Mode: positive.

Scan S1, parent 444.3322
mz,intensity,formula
427.3056,100,C24H43O6+ loss of NH3
315.1793,66,C16H27O6+
444.3343,27,precursor
428.3065,26,
133.0873,23,
165.0922,14,
277.2187,14,
89.0588,14,
233.1951,14,
316.1812,10,
121.0643,9,C8H9O+
Annotation?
Composition C24H46NO6+; not identified further. Class: Benzene and substituted derivatives. Estimated probability 1.00. Eluted at 7.6 min.

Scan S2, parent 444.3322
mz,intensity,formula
427.3060,100,C24H43O6+ loss of NH3
315.1789,65,C16H27O6+
444.3297,39,precursor
133.0871,22,
165.0910,19,C10H13O2+
89.0602,13,
233.1910,12,C16H25O+
428.3107,11,
429.3083,10,
316.1855,10,
121.0597,7,
321.2415,6,
209.1191,5,
277.2174,4,
163.1102,4,C11H15O+
147.0804,4,C10H11O+
Identity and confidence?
Composition C24H46NO6+; not identified further. Class: Benzene and substituted derivatives. Estimated probability 0.97. Eluted at 7.6 min.

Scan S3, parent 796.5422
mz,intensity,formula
796.5440,100,precursor
233.1910,22,C16H25O+
277.2143,12,C18H29O2+
779.5179,11,C40H75O14+ loss of NH3
133.0840,10,C6H13O3+
89.0593,10,C4H9O2+
780.5115,8,C39H74NO14+ loss of CH4
781.5198,6,
278.2135,5,
87.0434,4,C4H7O2+
150.0638,4,
209.1163,4,C12H17O3+
259.2003,3,
177.1135,3,
234.1883,3,
551.3107,3,
479.2450,3,C22H39O11+
149.1024,3,
523.2646,3,
793.5306,3,
121.0624,2,
583.3036,2,
What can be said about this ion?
Composition C40H78NO14+; not identified further. Estimated probability 0.96. Eluted at 7.6 min.

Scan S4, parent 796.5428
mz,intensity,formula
796.5424,100,precursor
233.1900,16,C16H25O+
133.0849,13,C6H13O3+
89.0595,12,C4H9O2+
277.2167,12,C18H29O2+
779.5206,11,
177.1138,6,
780.5098,5,C39H74NO14+ loss of CH4
147.0795,5,C10H11O+
121.0616,5,
165.0905,4,C10H13O2+
234.1956,4,
163.1182,3,
551.3003,3,C26H47O12+
149.0950,3,C10H13O+
90.0643,3,
107.0923,3,
278.2211,2,
287.1489,2,C14H23O6+
211.1292,2,
321.2391,2,C20H33O3+
595.3356,2,C28H51O13+
Best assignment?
Composition C40H78NO14+; not identified further. Estimated probability 0.96. Eluted at 7.7 min.

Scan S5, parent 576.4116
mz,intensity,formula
576.4119,100,precursor
559.3843,40,C30H55O9+ loss of NH3
277.2185,18,
560.3901,13,
233.1901,13,C16H25O+
447.2585,8,C22H39O9+
133.0883,8,
89.0596,7,C4H9O2+
121.0642,6,C8H9O+
278.2197,6,
177.1126,4,C8H17O4+
165.0901,4,C10H13O2+
321.2442,3,
209.1188,3,
234.1947,3,
561.3933,3,
151.0682,2,
509.2718,2,
147.0771,2,
243.1203,2,C12H19O5+
255.1599,2,C14H23O4+
341.1863,2,
Best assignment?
Composition C30H58NO9+; not identified further. Class: Benzene and substituted derivatives. Estimated probability 1.00. Eluted at 8.1 min.

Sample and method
Sample origin: Citrus sinensis
Acquired on: maXis 4G
Sample: extract: ethanol (100%); material: leaf
Title: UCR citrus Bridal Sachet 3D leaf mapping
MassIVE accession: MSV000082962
